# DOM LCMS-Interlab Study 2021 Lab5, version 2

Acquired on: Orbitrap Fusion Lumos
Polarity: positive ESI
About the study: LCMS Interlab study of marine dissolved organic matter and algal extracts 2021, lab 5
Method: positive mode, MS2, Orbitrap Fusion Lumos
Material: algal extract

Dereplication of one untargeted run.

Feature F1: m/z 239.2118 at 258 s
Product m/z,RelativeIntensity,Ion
122.0836,4.7,
165.1384,100.0,C10H17N2+ (C4H10O lost)
221.2009,92.7,C14H25N2+ (H2O lost)
239.2114,32.6,C14H27N2O+ (precursor)
What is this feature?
Likely formula C14H26N2O ([M+H]+, ion C14H27N2O+).

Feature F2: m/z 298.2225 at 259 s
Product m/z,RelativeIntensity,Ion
59.0490,100.0,C3H7O+
103.0751,52.0,C5H11O2+
125.0959,9.2,C8H13O+
147.1014,59.8,C7H15O3+
164.0704,6.7,
227.2112,4.9,
238.1435,7.1,
252.1592,17.8,
280.1334,7.6,
280.1541,7.7,
281.1957,6.9,C13H29O6+ (NH3 lost)
What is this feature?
Likely formula C13H28O6 ([M+NH4]+, ion C13H32NO6+). Class: Organooxygen compounds.

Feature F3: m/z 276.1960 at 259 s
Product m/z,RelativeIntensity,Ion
99.0438,23.4,C5H7O2+
107.0853,7.0,C8H11+
120.0806,5.7,C8H10N+
121.1009,4.4,C9H13+
125.0959,16.0,C8H13O+
143.1064,5.0,C8H15O2+
180.8881,3.7,
184.1330,8.5,C10H18NO2+ (C7H8 lost)
200.1431,5.2,C14H18N+ (C3H8O2 lost)
208.8829,5.9,
216.1746,4.0,C15H22N+ (C2H4O2 lost)
226.8934,8.1,
230.1900,6.3,C16H24N+ (CH2O2 lost)
240.1743,4.3,C17H22N+ (2 H2O lost)
252.8728,5.2,
258.1499,3.6,
258.1851,82.8,C17H24NO+ (H2O lost)
276.1956,100.0,C17H26NO2+ (precursor)
What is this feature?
Likely formula C17H25NO2 ([M+H]+, ion C17H26NO2+).

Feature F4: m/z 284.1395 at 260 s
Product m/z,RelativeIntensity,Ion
90.0547,7.5,C3H8NO2+
92.0493,4.1,C6H6N+
145.0758,23.1,C9H9N2+
191.0814,6.4,C10H11N2O2+ (C6H7N lost)
195.0915,100.0,C13H11N2+ (C3H7NO2 lost)
284.1392,91.1,C16H18N3O2+ (precursor)
What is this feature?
Likely formula C16H17N3O2 ([M+H]+, ion C16H18N3O2+). Class: Carboxylic acids and derivatives.
Possible structures for C16H17N3O2 [M+H]+ (probability): CC(N=C(Nc1ccccc1)Nc1ccccc1)C(=O)O (in silico), p=0.20; none of these, p=0.80

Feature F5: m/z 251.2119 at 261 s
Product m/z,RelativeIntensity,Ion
59.0490,13.4,C3H7O+
81.0695,5.2,C6H9+
95.0852,4.6,C7H11+
107.0852,4.4,C8H11+
121.1008,4.1,C9H13+
152.1067,7.1,C9H14NO+ (C6H13N lost)
166.1224,11.0,C10H16NO+ (C5H11N lost)
191.1301,8.8,
204.1744,17.9,C14H22N+ (CH5NO lost)
206.1900,15.2,C14H24N+ (CH3NO lost)
208.1693,12.1,C13H22NO+ (C2H5N lost)
222.1849,63.1,C14H24NO+ (CH3N lost)
233.1644,18.4,
234.1848,100.0,C15H24NO+ (NH3 lost)
251.2115,56.1,C15H27N2O+ (precursor)
What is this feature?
Ion formula C15H27N2O+; adduct and structure open.

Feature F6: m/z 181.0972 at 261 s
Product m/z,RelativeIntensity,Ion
57.0698,7.7,C4H9+
57.9347,5.7,
67.0540,5.3,C5H7+
79.0539,5.0,C6H7+
81.0696,5.0,C6H9+
84.0441,30.5,C4H6NO+ (C5H7NO lost)
84.0805,37.8,C5H10N+ (C4H3NO2 lost)
91.0539,4.2,C7H7+ (C2H6N2O2 lost)
93.0696,6.6,C7H9+ (C2H4N2O2 lost)
95.0489,4.7,C6H7O+ (C3H6N2O lost)
97.0757,23.2,C5H9N2+ (C4H4O2 lost)
98.0961,8.1,C6H12N+ (C3HNO2 lost)
108.0805,20.5,C7H10N+ (C2H3NO2 lost)
109.0759,7.5,C6H9N2+ (C3H4O2 lost)
111.0914,8.3,C6H11N2+ (C3H2O2 lost)
111.9681,6.0,
116.9716,27.3,
121.0644,4.0,C8H9O+ (CH4N2O lost)
121.1009,7.5,
124.0993,63.6,
135.0802,4.3,
136.0755,33.8,C8H10NO+ (CH3NO lost)
139.9876,4.7,
164.0704,100.0,C9H10NO2+ (NH3 lost)
166.1462,9.7,
181.0971,8.1,C9H13N2O2+ (precursor)
Best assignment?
Ion formula C9H13N2O2+; adduct and structure open.

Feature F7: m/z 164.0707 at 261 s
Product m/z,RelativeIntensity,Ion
67.0540,4.6,C5H7+ (C4H3NO2 lost)
81.0696,6.5,C6H9+ (C3HNO2 lost)
91.0540,12.8,C7H7+ (C2H3NO2 lost)
93.0571,19.2,C6H7N+•
94.0649,10.6,C6H8N+ (C3H2O2 lost)
106.0651,4.4,C7H8N+ (C2H2O2 lost)
107.0727,97.6,C7H9N+•
108.0806,65.3,C7H10N+ (C2O2 lost)
118.0647,4.7,C8H8N+ (CH2O2 lost)
120.0806,17.0,C8H10N+ (CO2 lost)
121.0884,84.6,
122.0599,15.7,C7H8NO+ (C2H2O lost)
122.0963,14.6,
134.0963,6.9,
135.1041,20.5,
136.0756,73.1,C8H10NO+ (CO lost)
146.0599,5.9,C9H8NO+ (H2O lost)
149.1197,6.2,
164.0705,100.0,C9H10NO2+ (precursor)
What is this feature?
Ion formula C9H10NO2+; adduct and structure open.

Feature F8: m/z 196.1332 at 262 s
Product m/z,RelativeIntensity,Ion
51.9399,4.6,
79.0541,3.3,C6H7+
81.0697,29.2,C6H9+
84.0442,11.5,C4H6NO+
90.9476,4.2,
94.0650,4.7,C6H8N+
98.0598,16.2,C5H8NO+ (C6H10O lost)
99.0802,6.5,C6H11O+ (C5H7NO lost)
105.0697,3.3,C8H9+ (C3H9NO2 lost)
107.0853,4.2,C8H11+ (C3H7NO2 lost)
108.0807,4.7,C7H10N+ (C4H8O2 lost)
113.9635,7.7,
122.0599,35.4,C7H8NO+ (C4H10O lost)
126.9720,6.7,
131.9508,4.4,
131.9742,3.9,
133.1010,7.6,C10H13+ (CH5NO2 lost)
135.1167,3.6,C10H15+ (CH3NO2 lost)
136.0757,8.0,C8H10NO+ (C3H8O lost)
137.0833,3.1,
144.9825,4.2,
149.9613,8.9,
150.0912,5.3,C9H12NO+ (C2H6O lost)
150.1276,18.2,C10H16N+ (CH2O2 lost)
172.9774,4.1,
178.0861,5.7,
178.1224,66.4,C11H16NO+ (H2O lost)
196.1330,100.0,C11H18NO2+ (precursor)
Best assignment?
Ion formula C11H18NO2+; adduct and structure open.

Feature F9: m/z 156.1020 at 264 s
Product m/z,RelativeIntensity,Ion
55.0177,25.6,C3H3O+
55.0541,77.5,C4H7+
57.0697,5.4,C4H9+ (C4H5NO2 lost)
67.0540,21.2,C5H7+ (C3H7NO2 lost)
69.0696,70.8,C5H9+ (C3H5NO2 lost)
72.0441,5.1,C3H6NO+ (C5H8O lost)
79.0539,11.1,C6H7+ (C2H7NO2 lost)
82.0648,6.5,C5H8N+ (C3H6O2 lost)
83.0852,100.0,C6H11+ (C2H3NO2 lost)
85.1009,6.9,C6H13+ (C2HNO2 lost)
86.0597,5.9,C4H8NO+ (C4H6O lost)
86.0961,25.6,C5H12N+ (C3H2O2 lost)
91.0540,10.7,C7H7+ (CH7NO2 lost)
93.0696,33.2,C7H9+ (CH5NO2 lost)
95.0489,7.8,C6H7O+ (C2H7NO lost)
95.0852,33.3,C7H11+ (CH3NO2 lost)
96.0441,4.4,C5H6NO+ (C3H8O lost)
97.0645,8.4,C6H9O+ (C2H5NO lost)
103.0540,4.5,C8H7+ (2 H2O + NH3 lost)
110.0962,40.8,C7H12N+ (CH2O2 lost)
111.0802,54.4,C7H11O+ (CH3NO lost)
114.0547,12.7,C5H8NO2+ (C3H6 lost)
121.0645,13.2,C8H9O+ (H2O + NH3 lost)
128.1068,26.5,C7H14NO+ (CO lost)
138.0911,22.5,C8H12NO+ (H2O lost)
139.0751,33.5,C8H11O2+ (NH3 lost)
156.1017,40.0,C8H14NO2+ (precursor)
Which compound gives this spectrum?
Ion formula C8H14NO2+; adduct and structure open.

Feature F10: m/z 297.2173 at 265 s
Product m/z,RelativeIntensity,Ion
84.0805,0.9,C5H10N+
125.1071,19.5,C7H13N2+
237.1594,1.4,C13H21N2O2+ (C3H8O lost)
251.2115,12.4,C15H27N2O+ (CH2O2 lost)
297.2168,100.0,C16H29N2O3+ (precursor)
Best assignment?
Likely formula C16H28N2O3 ([M+H]+, ion C16H29N2O3+).

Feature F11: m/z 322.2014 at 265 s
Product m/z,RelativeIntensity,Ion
258.1851,4.1,C17H24NO+ (CH2O2 + H2O lost)
276.1956,8.7,C17H26NO2+ (CH2O2 lost)
286.1800,16.4,C18H24NO2+ (2 H2O lost)
304.1905,100.0,C18H26NO3+ (H2O lost)
322.2014,96.7,C18H28NO4+ (precursor)
What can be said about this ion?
Likely formula C18H27NO4 ([M+H]+, ion C18H28NO4+).

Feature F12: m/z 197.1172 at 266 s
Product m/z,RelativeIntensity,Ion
81.0697,5.1,C6H9+
91.0541,12.0,C7H7+
93.0697,21.1,C7H9+
95.0490,7.6,C6H7O+
105.0698,22.3,C8H9+ (C3H8O3 lost)
107.0854,64.4,C8H11+ (C3H6O3 lost)
109.0647,5.0,C7H9O+ (C4H8O2 lost)
109.1011,6.1,C8H13+ (C3H4O3 lost)
119.0854,8.0,C9H11+ (C2H6O3 lost)
121.0647,5.6,C8H9O+ (C3H8O2 lost)
123.1167,4.3,C9H15+ (C2H2O3 lost)
133.1011,71.9,C10H13+ (CH2O2 + H2O lost)
135.1167,50.4,C10H15+ (CH2O3 lost)
137.0960,5.6,C9H13O+ (C2H4O2 lost)
151.1117,6.7,C10H15O+ (CH2O2 lost)
161.0961,35.3,C11H13O+ (2 H2O lost)
179.1066,100.0,C11H15O2+ (H2O lost)
197.1172,64.5,C11H17O3+ (precursor)
Identity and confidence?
Neutral formula C11H16O3 ([M+H]+); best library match Loliolide, SMILES C12(C)CC(O)CC(C)(C)C1=CC(=O)O2.

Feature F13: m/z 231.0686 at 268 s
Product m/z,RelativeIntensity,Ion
57.0333,11.9,C3H5O+
69.0696,46.7,C5H9+
79.0539,13.1,C6H7+
97.0645,13.7,C6H9O+
111.0802,25.3,C7H11O+
124.0517,6.4,
125.0595,7.5,C7H9O2+
143.0700,51.1,C7H11O3+ (C3H4OS lost)
153.0544,14.5,C8H9O3+ (C2H6OS lost)
161.0806,5.2,C7H13O4+ (C3H2S lost)
168.0779,21.0,C9H12O3+•
171.1165,7.2,
173.0958,6.0,
175.0961,6.6,
199.0421,42.1,C9H11O3S+ (CH4O lost)
201.0214,16.5,C8H9O4S+ (C2H6 lost)
213.1273,4.0,
214.0656,100.0,C10H14O3S+•
216.0449,51.4,C9H12O4S+•
231.0681,61.1,C10H15O4S+ (precursor)
Identity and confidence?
Likely formula C10H14O4S ([M+H]+, ion C10H15O4S+).

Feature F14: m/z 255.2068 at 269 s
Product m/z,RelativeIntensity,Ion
95.0852,11.0,C7H11+
115.1227,100.0,C6H15N2+
123.0801,14.7,C8H11O+
141.0907,10.6,C8H13O2+
255.2065,26.3,C14H27N2O2+ (precursor)
Identity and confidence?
Ion formula C14H27N2O2+; adduct and structure open.

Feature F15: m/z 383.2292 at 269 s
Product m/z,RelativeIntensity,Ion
70.0649,4.0,C4H8N+
81.0695,3.5,C6H9+
83.0488,2.8,C5H7O+
93.0698,2.8,C7H9+
107.0491,3.3,C7H7O+
107.0853,6.8,C8H11+
109.0644,3.0,C7H9O+
109.1007,2.4,C8H13+
121.1010,7.2,C9H13+
131.0853,6.1,C10H11+
133.0645,7.1,C9H9O+
135.0801,4.3,C9H11O+
149.0959,18.8,C10H13O+
159.0801,6.9,C11H11O+
167.1061,2.7,C10H15O2+
172.1079,13.4,C7H14N3O2+
177.0907,13.7,C11H13O2+
195.1016,9.7,C11H15O3+
237.1096,3.7,C11H15N3O3+•
291.1945,2.9,C16H25N3O2+•
300.0685,3.4,
308.8984,3.0,
323.1947,2.6,
350.1509,2.4,
365.2128,2.6,
365.2446,9.3,
366.2025,9.9,C18H28N3O5+ (NH3 lost)
383.2287,100.0,C18H31N4O5+ (precursor)
Identity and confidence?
Ion C18H31N4O5+; neutral C18H30N4O5, RDBE 6; structure open.

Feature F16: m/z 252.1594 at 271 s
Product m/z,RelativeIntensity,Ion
109.0522,7.3,
122.0600,6.1,C7H8NO+
126.0549,5.4,C6H8NO2+
136.0756,4.9,C8H10NO+
192.1382,23.5,C12H18NO+ (C2H4O2 lost)
220.1331,99.7,C13H18NO2+ (CH4O lost)
234.1851,5.0,
252.1593,100.0,C14H22NO3+ (precursor)
Best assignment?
Likely formula C14H21NO3 ([M+H]+, ion C14H22NO3+).
Possible structures for C14H21NO3 [M+H]+ (probability): COC(=O)CCCCCCCc1ccc(O)cn1 (in silico), p=0.10; none of these, p=0.90

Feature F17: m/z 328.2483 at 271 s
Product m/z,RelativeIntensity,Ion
69.0697,4.4,C5H9+
81.0697,4.4,C6H9+
86.0597,4.3,C4H8NO+
86.0961,24.4,C5H12N+
95.0489,6.9,C6H7O+
95.0852,4.3,C7H11+
105.0697,5.1,C8H9+
139.1116,4.7,C9H15O+
156.1381,7.8,C9H18NO+
158.1176,5.1,C8H16NO2+
172.1332,5.2,C9H18NO2+
182.1536,7.2,C11H20NO+
184.1328,8.6,C10H18NO2+
207.1375,5.1,
224.1635,4.4,C13H22NO2+
225.1482,18.4,C13H21O3+
227.1062,4.4,
228.1595,6.0,C12H22NO3+
242.1752,5.7,C13H24NO3+ (C5H10O lost)
252.1956,38.6,C15H26NO2+ (C3H8O2 lost)
268.2270,10.9,C16H30NO2+ (C2H4O2 lost)
270.1490,4.6,
270.2061,74.1,C15H28NO3+ (C3H6O lost)
292.2270,9.9,C18H30NO2+ (2 H2O lost)
296.1283,3.8,
310.2373,28.0,C18H32NO3+ (H2O lost)
311.1489,4.0,
328.2480,100.0,C18H34NO4+ (precursor)
Identity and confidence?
Likely formula C18H33NO4 ([M+H]+, ion C18H34NO4+).

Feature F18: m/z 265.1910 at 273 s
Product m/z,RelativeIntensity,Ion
71.0488,3.0,C4H7O+
85.0644,3.9,C5H9O+
93.0697,5.4,C7H9+
95.0852,3.5,C7H11+
99.0438,9.3,C5H7O2+
107.0854,2.9,C8H11+
109.0646,4.7,C7H9O+
119.0852,2.9,C9H11+
121.0646,4.2,C8H9O+
121.1010,3.6,C9H13+
123.0802,10.7,C8H11O+
135.0803,3.9,C9H11O+
137.0455,3.4,
145.1009,4.1,C11H13+
149.0959,3.4,C10H13O+
153.0405,12.9,
159.1165,3.4,C12H15+
161.0958,3.6,C11H13O+
165.1386,4.6,C10H17N2+
187.1115,4.8,C13H15O+ (C2H10N2O lost)
205.1221,11.6,C13H17O2+ (C2H8N2 lost)
207.1013,3.4,
219.1376,2.9,C14H19O2+ (CH6N2 lost)
219.1853,58.8,C14H23N2+ (CH2O2 lost)
247.1323,7.8,
247.1795,6.5,C15H23N2O+ (H2O lost)
247.1895,5.4,
265.1911,100.0,C15H25N2O2+ (precursor)
Which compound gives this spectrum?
Ion formula C15H25N2O2+; adduct and structure open.

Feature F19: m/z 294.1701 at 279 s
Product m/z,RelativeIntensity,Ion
84.0442,5.8,C4H6NO+
85.0281,8.7,C4H5O2+
86.0961,6.4,C5H12N+
87.0994,3.3,
95.0124,6.1,C5H3O2+
99.0439,5.9,C5H7O2+
120.0804,5.9,C8H10N+
145.0492,38.8,C6H9O4+
150.1275,34.9,C10H16N+
153.0407,3.3,
180.1013,4.3,C10H14NO2+
181.1054,4.2,
192.1383,4.1,C12H18NO+
206.1531,3.8,C13H20NO+ (C3H4O3 lost)
207.1609,7.4,C13H21NO+•
208.8824,6.2,
226.8929,4.7,
234.1120,4.5,C13H16NO3+ (C3H8O lost)
234.1486,3.4,C14H20NO2+ (C2H4O2 lost)
248.2006,3.9,
258.1848,5.0,
262.1071,3.9,
262.1426,5.3,C15H20NO3+ (CH4O lost)
270.8387,4.7,
276.1232,5.0,
276.1591,10.0,C16H22NO3+ (H2O lost)
276.1956,21.6,
294.1695,100.0,C16H24NO4+ (precursor)
Which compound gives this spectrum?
Ion formula C16H24NO4+; adduct and structure open.

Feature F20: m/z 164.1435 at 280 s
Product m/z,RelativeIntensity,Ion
91.0540,2.3,C7H7+ (C4H11N lost)
93.0571,1.7,
93.0697,1.3,C7H9+ (C4H9N lost)
94.0649,2.0,C6H8N+ (C5H10 lost)
95.0489,1.1,
107.0728,20.7,C7H9N+•
108.0806,6.3,C7H10N+ (C4H8 lost)
118.0652,0.9,
120.0807,1.1,C8H10N+ (C3H8 lost)
121.0884,3.0,C8H11N+•
122.0598,1.8,
122.0961,1.0,C8H12N+ (C3H6 lost)
136.0756,4.7,
146.0599,1.9,
164.1434,100.0,C11H18N+ (precursor)
Annotation?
Likely formula C11H17N ([M+H]+, ion C11H18N+). Class: Pyridines and derivatives.
Possible structures for C11H17N [M+H]+ (probability): 2-butyl-5-ethylpyridine, CCCCc1ccc(CC)cn1, p=0.26; CCCCc1cncc(CC)c1 (in silico), p=0.04; none of these, p=0.70

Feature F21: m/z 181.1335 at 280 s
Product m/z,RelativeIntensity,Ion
55.0541,1.7,C4H7+
83.0601,15.8,C4H7N2+ (C6H10O lost)
98.0962,2.1,C6H12N+ (C4H5NO lost)
116.9717,5.2,
135.0804,1.8,C9H11O+ (CH6N2 lost)
140.1069,35.7,C8H14NO+ (C2H3N lost)
163.0753,1.9,
181.1336,100.0,C10H17N2O+ (precursor)
Best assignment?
Ion formula C10H17N2O+; adduct and structure open.

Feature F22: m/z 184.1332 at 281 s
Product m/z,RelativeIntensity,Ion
55.0541,19.6,C4H7+
57.0697,14.0,C4H9+
67.0540,9.5,C5H7+
69.0696,21.4,C5H9+
79.0540,10.0,C6H7+
81.0696,11.0,C6H9+
82.0648,6.0,C5H8N+
93.0697,16.2,C7H9+ (C3H9NO2 lost)
95.0853,7.7,C7H11+ (C3H7NO2 lost)
96.0441,7.5,C5H6NO+ (C5H12O lost)
96.0805,6.8,C6H10N+ (C4H8O2 lost)
97.0645,8.6,C6H9O+ (C4H9NO lost)
97.1009,10.8,C7H13+ (C3H5NO2 lost)
100.0754,5.3,C5H10NO+ (C5H8O lost)
107.0853,9.7,C8H11+ (C2H7NO2 lost)
110.0599,35.4,C6H8NO+ (C4H10O lost)
113.9635,6.7,
116.9718,6.9,
117.9795,9.5,
121.1010,23.6,C9H13+ (CH5NO2 lost)
124.0755,13.6,C7H10NO+ (C3H8O lost)
138.1276,13.3,C9H16N+ (CH2O2 lost)
139.1116,17.5,C9H15O+ (CH3NO lost)
152.1069,8.3,C9H14NO+ (CH4O lost)
156.1382,9.0,C9H18NO+ (CO lost)
166.1225,7.3,C10H16NO+ (H2O lost)
167.1066,12.2,C10H15O2+ (NH3 lost)
184.1331,100.0,C10H18NO2+ (precursor)
Which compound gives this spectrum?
Ion formula C10H18NO2+; adduct and structure open.
